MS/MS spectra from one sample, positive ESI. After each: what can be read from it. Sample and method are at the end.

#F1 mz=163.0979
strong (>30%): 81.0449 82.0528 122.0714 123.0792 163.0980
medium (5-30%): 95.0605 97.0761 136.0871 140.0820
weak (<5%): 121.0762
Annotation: Ion formula C8H11N4+; adduct and structure open. RT 6.5 min.
Peak formulas, by exact mass: m/z 163.0980 C8H11N4+ (precursor); m/z 136.0871 C7H10N3+ (loss of HCN); m/z 123.0792 C6H9N3+•; m/z 122.0714 C6H8N3+ (loss of C2H3N); m/z 97.0761 C5H9N2+ (loss of C3H2N2); m/z 95.0605 C5H7N2+ (loss of C3H4N2); m/z 81.0449 C4H5N2+ (loss of C4H6N2)

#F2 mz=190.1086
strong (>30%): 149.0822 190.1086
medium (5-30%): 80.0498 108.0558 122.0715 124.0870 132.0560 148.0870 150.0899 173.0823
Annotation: Ion formula C9H12N5+; adduct and structure open. RT 6.6 min.
Peak formulas, by exact mass: m/z 190.1086 C9H12N5+ (precursor); m/z 173.0823 C9H9N4+ (loss of NH3); m/z 150.0899 C7H10N4+•; m/z 149.0822 C7H9N4+ (loss of C2H3N); m/z 148.0870 C8H10N3+ (loss of CH2N2); m/z 132.0560 C7H6N3+ (loss of C2H6N2); m/z 124.0870 C6H10N3+ (loss of C3H2N2); m/z 122.0715 C6H8N3+ (loss of C3H4N2); m/z 108.0558 C5H6N3+ (loss of C4H6N2); m/z 80.0498 C5H6N+

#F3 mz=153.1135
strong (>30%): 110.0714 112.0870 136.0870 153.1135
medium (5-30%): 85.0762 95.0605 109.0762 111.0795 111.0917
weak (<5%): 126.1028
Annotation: Ion formula C7H13N4+; adduct and structure open. RT 6.6 min.
Peak formulas, by exact mass: m/z 153.1135 C7H13N4+ (precursor); m/z 136.0870 C7H10N3+ (loss of NH3); m/z 126.1028 C6H12N3+ (loss of HCN); m/z 112.0870 C5H10N3+ (loss of C2H3N); m/z 111.0917 C6H11N2+ (loss of CH2N2); m/z 110.0714 C5H8N3+ (loss of C2H5N); m/z 109.0762 C6H9N2+ (loss of CH4N2); m/z 95.0605 C5H7N2+ (loss of C2H6N2); m/z 85.0762 C4H9N2+ (loss of C3H4N2)

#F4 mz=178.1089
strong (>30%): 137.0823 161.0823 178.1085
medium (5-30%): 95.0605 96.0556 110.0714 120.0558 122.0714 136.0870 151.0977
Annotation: Ion formula C8H12N5+; adduct and structure open. RT 6.6 min.
Peak formulas, by exact mass: m/z 178.1085 C8H12N5+ (precursor); m/z 161.0823 C8H9N4+ (loss of NH3); m/z 151.0977 C7H11N4+ (loss of HCN); m/z 137.0823 C6H9N4+ (loss of C2H3N); m/z 136.0870 C7H10N3+ (loss of CH2N2); m/z 122.0714 C6H8N3+ (loss of C2H4N2); m/z 120.0558 C6H6N3+ (loss of C2H6N2); m/z 110.0714 C5H8N3+ (loss of C3H4N2); m/z 96.0556 C4H6N3+ (loss of C4H6N2); m/z 95.0605 C5H7N2+ (loss of C3H5N3)

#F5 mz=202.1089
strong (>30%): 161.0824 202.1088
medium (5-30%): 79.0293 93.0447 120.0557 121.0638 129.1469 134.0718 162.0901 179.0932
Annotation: Ion formula C10H12N5+; adduct and structure open. RT 6.6 min.
Peak formulas, by exact mass: m/z 202.1088 C10H12N5+ (precursor); m/z 161.0824 C8H9N4+ (loss of C2H3N); m/z 134.0718 C7H8N3+ (loss of C3H4N2); m/z 120.0557 C6H6N3+ (loss of C4H6N2); m/z 93.0447 C5H5N2+; m/z 79.0293 C4H3N2+

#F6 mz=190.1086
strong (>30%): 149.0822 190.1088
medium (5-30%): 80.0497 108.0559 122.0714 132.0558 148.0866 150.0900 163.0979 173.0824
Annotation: Ion formula C9H12N5+; adduct and structure open. RT 6.7 min.
Peak formulas, by exact mass: m/z 190.1088 C9H12N5+ (precursor); m/z 173.0824 C9H9N4+ (loss of NH3); m/z 163.0979 C8H11N4+ (loss of HCN); m/z 150.0900 C7H10N4+•; m/z 149.0822 C7H9N4+ (loss of C2H3N); m/z 148.0866 C8H10N3+ (loss of CH2N2); m/z 132.0558 C7H6N3+ (loss of C2H6N2); m/z 122.0714 C6H8N3+ (loss of C3H4N2); m/z 108.0559 C5H6N3+ (loss of C4H6N2); m/z 80.0497 C5H6N+

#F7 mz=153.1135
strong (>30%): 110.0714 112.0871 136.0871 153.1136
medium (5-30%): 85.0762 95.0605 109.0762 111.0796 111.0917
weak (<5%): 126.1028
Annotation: Ion formula C7H13N4+; adduct and structure open. RT 6.7 min.
Peak formulas, by exact mass: m/z 153.1136 C7H13N4+ (precursor); m/z 136.0871 C7H10N3+ (loss of NH3); m/z 126.1028 C6H12N3+ (loss of HCN); m/z 112.0871 C5H10N3+ (loss of C2H3N); m/z 111.0917 C6H11N2+ (loss of CH2N2); m/z 110.0714 C5H8N3+ (loss of C2H5N); m/z 109.0762 C6H9N2+ (loss of CH4N2); m/z 95.0605 C5H7N2+ (loss of C2H6N2); m/z 85.0762 C4H9N2+ (loss of C3H4N2)

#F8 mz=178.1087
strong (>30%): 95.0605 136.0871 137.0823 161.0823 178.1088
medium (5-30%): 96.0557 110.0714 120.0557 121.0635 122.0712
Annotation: Ion formula C8H12N5+; adduct and structure open. RT 6.7 min.
Peak formulas, by exact mass: m/z 178.1088 C8H12N5+ (precursor); m/z 161.0823 C8H9N4+ (loss of NH3); m/z 137.0823 C6H9N4+ (loss of C2H3N); m/z 136.0871 C7H10N3+ (loss of CH2N2); m/z 122.0712 C6H8N3+ (loss of C2H4N2); m/z 120.0557 C6H6N3+ (loss of C2H6N2); m/z 110.0714 C5H8N3+ (loss of C3H4N2); m/z 96.0557 C4H6N3+ (loss of C4H6N2); m/z 95.0605 C5H7N2+ (loss of C3H5N3)

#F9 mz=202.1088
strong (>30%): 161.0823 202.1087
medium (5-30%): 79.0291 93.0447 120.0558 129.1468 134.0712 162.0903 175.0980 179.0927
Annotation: Ion formula C10H12N5+; adduct and structure open. RT 6.7 min.
Peak formulas, by exact mass: m/z 202.1087 C10H12N5+ (precursor); m/z 175.0980 C9H11N4+ (loss of HCN); m/z 161.0823 C8H9N4+ (loss of C2H3N); m/z 134.0712 C7H8N3+ (loss of C3H4N2); m/z 120.0558 C6H6N3+ (loss of C4H6N2); m/z 93.0447 C5H5N2+; m/z 79.0291 C4H3N2+

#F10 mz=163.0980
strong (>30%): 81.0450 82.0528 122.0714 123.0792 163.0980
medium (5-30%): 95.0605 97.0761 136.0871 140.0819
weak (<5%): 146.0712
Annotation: Ion formula C8H11N4+; adduct and structure open. RT 6.7 min.
Peak formulas, by exact mass: m/z 163.0980 C8H11N4+ (precursor); m/z 146.0712 C8H8N3+ (loss of NH3); m/z 136.0871 C7H10N3+ (loss of HCN); m/z 123.0792 C6H9N3+•; m/z 122.0714 C6H8N3+ (loss of C2H3N); m/z 97.0761 C5H9N2+ (loss of C3H2N2); m/z 95.0605 C5H7N2+ (loss of C3H4N2); m/z 81.0450 C4H5N2+ (loss of C4H6N2)

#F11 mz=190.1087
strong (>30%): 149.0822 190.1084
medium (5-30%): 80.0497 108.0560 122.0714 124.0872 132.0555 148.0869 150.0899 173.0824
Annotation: Ion formula C9H12N5+; adduct and structure open. RT 6.7 min.
Peak formulas, by exact mass: m/z 190.1084 C9H12N5+ (precursor); m/z 173.0824 C9H9N4+ (loss of NH3); m/z 150.0899 C7H10N4+•; m/z 149.0822 C7H9N4+ (loss of C2H3N); m/z 148.0869 C8H10N3+ (loss of CH2N2); m/z 132.0555 C7H6N3+ (loss of C2H6N2); m/z 124.0872 C6H10N3+ (loss of C3H2N2); m/z 122.0714 C6H8N3+ (loss of C3H4N2); m/z 108.0560 C5H6N3+ (loss of C4H6N2); m/z 80.0497 C5H6N+

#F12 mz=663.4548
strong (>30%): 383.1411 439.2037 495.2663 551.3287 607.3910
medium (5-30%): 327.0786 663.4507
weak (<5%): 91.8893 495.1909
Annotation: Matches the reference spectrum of Tris(2,4-di-tert-butylphenyl)phosphate. Formula C42H63O4P, ion [M+H]+, structure CC(C)(C)c1ccc(OP(=O)(Oc2ccc(C(C)(C)C)cc2C(C)(C)C)Oc2ccc(C(C)(C)C)cc2C(C)(C)C)c(C(C)(C)C)c1. (Organic acids and derivatives > Organic phosphoric acids and derivatives). RT 6.8 min.
Peak formulas, by exact mass: m/z 663.4507 C42H64O4P+ (precursor); m/z 607.3910 C38H56O4P+ (loss of C4H8); m/z 551.3287 C34H48O4P+; m/z 495.2663 C30H40O4P+; m/z 439.2037 C26H32O4P+; m/z 383.1411 C22H24O4P+

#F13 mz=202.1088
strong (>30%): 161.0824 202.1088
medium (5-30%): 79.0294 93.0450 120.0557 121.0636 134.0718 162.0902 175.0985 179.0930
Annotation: Ion formula C10H12N5+; adduct and structure open. RT 6.8 min.
Peak formulas, by exact mass: m/z 202.1088 C10H12N5+ (precursor); m/z 175.0985 C9H11N4+ (loss of HCN); m/z 161.0824 C8H9N4+ (loss of C2H3N); m/z 134.0718 C7H8N3+ (loss of C3H4N2); m/z 120.0557 C6H6N3+ (loss of C4H6N2); m/z 93.0450 C5H5N2+; m/z 79.0294 C4H3N2+

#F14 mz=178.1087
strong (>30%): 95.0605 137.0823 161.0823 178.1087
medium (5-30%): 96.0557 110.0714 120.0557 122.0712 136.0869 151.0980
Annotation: Ion formula C8H12N5+; adduct and structure open. RT 6.8 min.
Peak formulas, by exact mass: m/z 178.1087 C8H12N5+ (precursor); m/z 161.0823 C8H9N4+ (loss of NH3); m/z 151.0980 C7H11N4+ (loss of HCN); m/z 137.0823 C6H9N4+ (loss of C2H3N); m/z 136.0869 C7H10N3+ (loss of CH2N2); m/z 122.0712 C6H8N3+ (loss of C2H4N2); m/z 120.0557 C6H6N3+ (loss of C2H6N2); m/z 110.0714 C5H8N3+ (loss of C3H4N2); m/z 96.0557 C4H6N3+ (loss of C4H6N2); m/z 95.0605 C5H7N2+ (loss of C3H5N3)

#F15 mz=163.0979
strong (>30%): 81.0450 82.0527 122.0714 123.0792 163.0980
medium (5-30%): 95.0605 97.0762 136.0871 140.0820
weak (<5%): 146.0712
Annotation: Ion formula C8H11N4+; adduct and structure open. RT 6.8 min.
Peak formulas, by exact mass: m/z 163.0980 C8H11N4+ (precursor); m/z 146.0712 C8H8N3+ (loss of NH3); m/z 136.0871 C7H10N3+ (loss of HCN); m/z 123.0792 C6H9N3+•; m/z 122.0714 C6H8N3+ (loss of C2H3N); m/z 97.0762 C5H9N2+ (loss of C3H2N2); m/z 95.0605 C5H7N2+ (loss of C3H4N2); m/z 81.0450 C4H5N2+ (loss of C4H6N2)

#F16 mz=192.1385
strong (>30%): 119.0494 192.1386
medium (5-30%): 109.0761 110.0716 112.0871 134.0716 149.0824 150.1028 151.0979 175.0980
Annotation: Ion formula C12H18NO+; adduct and structure open. Likely class: Benzene and substituted derivatives. RT 6.8 min.
Peak formulas, by exact mass: m/z 192.1386 C12H18NO+ (precursor); m/z 119.0494 C8H7O+ (loss of C4H11N)

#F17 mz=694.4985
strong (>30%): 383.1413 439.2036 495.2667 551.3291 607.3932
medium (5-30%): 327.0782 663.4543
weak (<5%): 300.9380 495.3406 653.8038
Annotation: No annotation. RT 6.8 min.

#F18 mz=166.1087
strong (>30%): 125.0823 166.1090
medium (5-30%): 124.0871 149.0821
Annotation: Ion formula C7H12N5+; adduct and structure open. RT 6.9 min.
Peak formulas, by exact mass: m/z 166.1090 C7H12N5+ (precursor); m/z 149.0821 C7H9N4+ (loss of NH3); m/z 125.0823 C5H9N4+ (loss of C2H3N); m/z 124.0871 C6H10N3+ (loss of CH2N2)

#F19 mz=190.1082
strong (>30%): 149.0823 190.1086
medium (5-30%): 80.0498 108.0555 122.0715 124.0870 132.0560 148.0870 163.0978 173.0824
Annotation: Ion formula C9H12N5+; adduct and structure open. RT 6.9 min.
Peak formulas, by exact mass: m/z 190.1086 C9H12N5+ (precursor); m/z 173.0824 C9H9N4+ (loss of NH3); m/z 163.0978 C8H11N4+ (loss of HCN); m/z 149.0823 C7H9N4+ (loss of C2H3N); m/z 148.0870 C8H10N3+ (loss of CH2N2); m/z 132.0560 C7H6N3+ (loss of C2H6N2); m/z 124.0870 C6H10N3+ (loss of C3H2N2); m/z 122.0715 C6H8N3+ (loss of C3H4N2); m/z 108.0555 C5H6N3+ (loss of C4H6N2); m/z 80.0498 C5H6N+

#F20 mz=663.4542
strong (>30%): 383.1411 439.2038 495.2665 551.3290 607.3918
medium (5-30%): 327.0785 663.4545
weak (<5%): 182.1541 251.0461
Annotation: No annotation. RT 6.9 min.

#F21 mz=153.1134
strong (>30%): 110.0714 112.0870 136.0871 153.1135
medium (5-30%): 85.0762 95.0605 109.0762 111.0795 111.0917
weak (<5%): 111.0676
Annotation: Ion formula C7H13N4+; adduct and structure open. RT 6.9 min.
Peak formulas, by exact mass: m/z 153.1135 C7H13N4+ (precursor); m/z 136.0871 C7H10N3+ (loss of NH3); m/z 112.0870 C5H10N3+ (loss of C2H3N); m/z 111.0917 C6H11N2+ (loss of CH2N2); m/z 110.0714 C5H8N3+ (loss of C2H5N); m/z 109.0762 C6H9N2+ (loss of CH4N2); m/z 95.0605 C5H7N2+ (loss of C2H6N2); m/z 85.0762 C4H9N2+ (loss of C3H4N2)

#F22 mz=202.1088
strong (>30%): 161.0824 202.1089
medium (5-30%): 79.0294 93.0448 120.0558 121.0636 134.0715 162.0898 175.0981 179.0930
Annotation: Ion formula C10H12N5+; adduct and structure open. RT 6.9 min.
Peak formulas, by exact mass: m/z 202.1089 C10H12N5+ (precursor); m/z 175.0981 C9H11N4+ (loss of HCN); m/z 161.0824 C8H9N4+ (loss of C2H3N); m/z 134.0715 C7H8N3+ (loss of C3H4N2); m/z 120.0558 C6H6N3+ (loss of C4H6N2); m/z 93.0448 C5H5N2+; m/z 79.0294 C4H3N2+

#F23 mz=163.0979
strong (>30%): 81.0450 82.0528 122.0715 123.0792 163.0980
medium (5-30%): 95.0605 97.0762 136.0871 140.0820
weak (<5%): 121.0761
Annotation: Ion formula C8H11N4+; adduct and structure open. RT 6.9 min.
Peak formulas, by exact mass: m/z 163.0980 C8H11N4+ (precursor); m/z 136.0871 C7H10N3+ (loss of HCN); m/z 123.0792 C6H9N3+•; m/z 122.0715 C6H8N3+ (loss of C2H3N); m/z 121.0761 C7H9N2+ (loss of CH2N2); m/z 97.0762 C5H9N2+ (loss of C3H2N2); m/z 95.0605 C5H7N2+ (loss of C3H4N2); m/z 81.0450 C4H5N2+ (loss of C4H6N2)

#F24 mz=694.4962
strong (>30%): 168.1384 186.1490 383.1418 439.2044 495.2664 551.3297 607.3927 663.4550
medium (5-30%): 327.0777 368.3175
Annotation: Not annotated. RT 6.9 min.

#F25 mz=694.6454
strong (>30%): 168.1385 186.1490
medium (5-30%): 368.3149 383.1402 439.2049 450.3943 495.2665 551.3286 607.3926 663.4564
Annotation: Unknown. RT 6.9 min.

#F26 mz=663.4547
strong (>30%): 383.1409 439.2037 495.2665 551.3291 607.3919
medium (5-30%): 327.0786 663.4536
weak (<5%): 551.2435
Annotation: Level 2: Tris(2,4-di-tert-butylphenyl)phosphate | C42H63O4P | [M+H]+ | CC(C)(C)c1ccc(OP(=O)(Oc2ccc(C(C)(C)C)cc2C(C)(C)C)Oc2ccc(C(C)(C)C)cc2C(C)(C)C)c(C(C)(C)C)c1. Compound class: Organic phosphoric acids and derivatives. Possibly an in-source product of F24. RT 7.0 min.
Peak formulas, by exact mass: m/z 663.4536 C42H64O4P+ (precursor); m/z 607.3919 C38H56O4P+ (loss of C4H8); m/z 551.3291 C34H48O4P+; m/z 495.2665 C30H40O4P+; m/z 439.2037 C26H32O4P+; m/z 383.1409 C22H24O4P+

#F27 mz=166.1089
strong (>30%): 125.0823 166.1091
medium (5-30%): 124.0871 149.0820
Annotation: Ion formula C7H12N5+; adduct and structure open. RT 7.0 min.
Peak formulas, by exact mass: m/z 166.1091 C7H12N5+ (precursor); m/z 149.0820 C7H9N4+ (loss of NH3); m/z 125.0823 C5H9N4+ (loss of C2H3N); m/z 124.0871 C6H10N3+ (loss of CH2N2)

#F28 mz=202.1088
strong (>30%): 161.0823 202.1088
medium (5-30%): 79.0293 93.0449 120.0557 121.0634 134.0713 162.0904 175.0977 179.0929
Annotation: Ion formula C10H12N5+; adduct and structure open. RT 7.0 min.
Peak formulas, by exact mass: m/z 202.1088 C10H12N5+ (precursor); m/z 175.0977 C9H11N4+ (loss of HCN); m/z 161.0823 C8H9N4+ (loss of C2H3N); m/z 134.0713 C7H8N3+ (loss of C3H4N2); m/z 120.0557 C6H6N3+ (loss of C4H6N2); m/z 93.0449 C5H5N2+; m/z 79.0293 C4H3N2+

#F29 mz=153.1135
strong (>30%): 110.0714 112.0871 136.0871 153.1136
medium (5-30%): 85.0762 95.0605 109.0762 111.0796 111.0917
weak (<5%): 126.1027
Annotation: Ion formula C7H13N4+; adduct and structure open. RT 7.0 min.
Peak formulas, by exact mass: m/z 153.1136 C7H13N4+ (precursor); m/z 136.0871 C7H10N3+ (loss of NH3); m/z 126.1027 C6H12N3+ (loss of HCN); m/z 112.0871 C5H10N3+ (loss of C2H3N); m/z 111.0917 C6H11N2+ (loss of CH2N2); m/z 110.0714 C5H8N3+ (loss of C2H5N); m/z 109.0762 C6H9N2+ (loss of CH4N2); m/z 95.0605 C5H7N2+ (loss of C2H6N2); m/z 85.0762 C4H9N2+ (loss of C3H4N2)

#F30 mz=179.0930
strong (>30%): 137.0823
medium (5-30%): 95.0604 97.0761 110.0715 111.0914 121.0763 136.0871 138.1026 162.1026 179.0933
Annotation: Ion formula C8H11N4O+; adduct and structure open. RT 7.0 min.
Peak formulas, by exact mass: m/z 179.0933 C8H11N4O+ (precursor); m/z 137.0823 C6H9N4+ (loss of C2H2O); m/z 136.0871 C7H10N3+ (loss of HNCO); m/z 121.0763 C7H9N2+ (loss of CH2N2O); m/z 111.0914 C6H11N2+ (loss of C2N2O); m/z 110.0715 C5H8N3+ (loss of C3H3NO); m/z 97.0761 C5H9N2+ (loss of C3H2N2O); m/z 95.0604 C5H7N2+ (loss of C3H4N2O)

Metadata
Instrument: Q Exactive
Study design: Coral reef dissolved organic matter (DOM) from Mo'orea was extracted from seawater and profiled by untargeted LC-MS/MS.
Method: Q Exactive LC-MS/MS, PPL extract
Run type: blank
Project: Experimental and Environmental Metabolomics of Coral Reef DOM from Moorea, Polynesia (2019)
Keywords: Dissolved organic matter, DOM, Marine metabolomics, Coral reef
